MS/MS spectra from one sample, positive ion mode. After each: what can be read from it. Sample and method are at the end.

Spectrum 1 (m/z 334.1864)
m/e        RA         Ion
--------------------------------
79.0545    575        C6H7+
90.9767    128
93.0698    163        C7H9+
95.0856    154        C7H11+
119.0857   412        C9H11+
137.0962   999        C9H13O+
138.0996   140
197.1171   679        C11H17O3+
198.1207   120
257.1389   87         C13H21O5+
-> Ion C15H28NO7+, likely [M+NH4]+ of C15H24O7; structure open. (p = 0.99). Elutes at 3.3 min.

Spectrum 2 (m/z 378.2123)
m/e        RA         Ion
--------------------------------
79.0544    367        C6H7+
90.9767    39
91.8912    24
93.0700    437        C7H9+
94.0733    29
121.1012   999        C9H13+
122.1045   68
212.7835   24
241.1434   38
301.1644   110        C15H25O6+
-> Ion C17H32NO8+, likely [M+NH4]+ of C17H28O8; structure open. Likely class: Carboxylic acids and derivatives. (p = 0.97). Elutes at 4.1 min.
Structure candidates for C17H28O8 [M+NH4]+, most likely first: 4,6,8-triacetyloxynonan-2-yl acetate, CC(=O)OC(C)CC(CC(CC(C)OC(C)=O)OC(C)=O)OC(C)=O: 21%; [5-acetyloxy-3,3-bis(2-acetyloxyethyl)pentyl] acetate, CC(=O)OCCC(CCOC(C)=O)(CCOC(C)=O)CCOC(C)=O: 14%; [(2R,3R,4R,5S)-3,4,5-triacetyloxynonan-2-yl] acetate, CCCCC(OC(C)=O)C(OC(C)=O)C(OC(C)=O)C(C)OC(C)=O: 6%; other: 59%

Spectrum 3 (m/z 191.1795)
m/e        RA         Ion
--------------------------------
55.0548    153        C4H7+
69.0702    171        C5H9+
73.0287    244
83.0856    204        C6H11+
93.0700    327        C7H9+
107.0856   569        C8H11+
119.0855   347        C9H11+
121.1012   269        C9H13+
128.0192   492
135.1169   999        C10H15+
-> The ion is C14H23+. May be an in-source fragment. (p = 1.00). Elutes at 4.5 min.

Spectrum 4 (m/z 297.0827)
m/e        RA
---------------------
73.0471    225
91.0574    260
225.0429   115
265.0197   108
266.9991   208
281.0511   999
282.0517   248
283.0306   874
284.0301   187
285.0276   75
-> Unassigned. Elutes at 5.6 min.

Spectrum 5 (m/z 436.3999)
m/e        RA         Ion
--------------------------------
57.0704    62         C4H9+
71.0860    73         C5H11+
89.0599    999
133.0860   633
149.0234   114
151.0967   65         C6H15O4+
177.1123   69
195.1230   504        C8H19O5+
239.1490   204
417.8917   57
-> Ion C24H54NO5+, likely [M+NH4]+ of C24H50O5; structure open. Likely class: Organooxygen compounds. (p = 0.92). Elutes at 6.4 min.
Structure candidates for C24H50O5 [M+NH4]+, most likely first: 2-[2-[2-(2-hexadecoxyethoxy)ethoxy]ethoxy]ethanol, CCCCCCCCCCCCCCCCOCCOCCOCCOCCO: 51%; other: 49%

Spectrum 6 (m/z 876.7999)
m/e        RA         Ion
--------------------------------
57.0703    566        C4H9+
67.0546    534        C5H7+
69.0702    606        C5H9+
71.0858    421        C5H11+
81.0700    853        C6H9+
83.0857    629        C6H11+
95.0856    999        C7H11+
97.1012    340        C7H13+
109.1012   612        C8H13+
121.1012   324        C9H13+
-> Ion C55H106NO6+, likely [M+NH4]+ of C55H102O6; structure open. (p = 0.97). Elutes at 6.5 min.

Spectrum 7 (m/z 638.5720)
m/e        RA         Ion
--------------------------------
67.0546    97         C5H7+
69.0703    160        C5H9+
81.0701    175        C6H9+
83.0856    148        C6H11+
95.0856    195        C7H11+
97.1013    110        C7H13+
109.1013   111        C8H13+
135.1168   101        C10H15+
339.2896   999        C21H39O3+
340.2928   231
-> Lipid: DG 18:1_18:1 (C39H72O5, [M+NH4]+). Elutes at 6.6 min.

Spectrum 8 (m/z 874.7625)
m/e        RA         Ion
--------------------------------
57.0704    550        C4H9+
67.0546    692        C5H7+
69.0703    520        C5H9+
71.0859    359        C5H11+
81.0701    999        C6H9+
83.0857    554        C6H11+
95.0856    952        C7H11+
97.1012    320        C7H13+
109.1013   465        C8H13+
121.1012   290        C9H13+
-> The ion is C58H100NO4+. Likely class: Prenol lipids. Another ion of the same compound would help confirm this. (p = 0.91). Elutes at 7.9 min.

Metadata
Mass spectrometer: Q Exactive
Run details: run type: blank; method: solvent blank
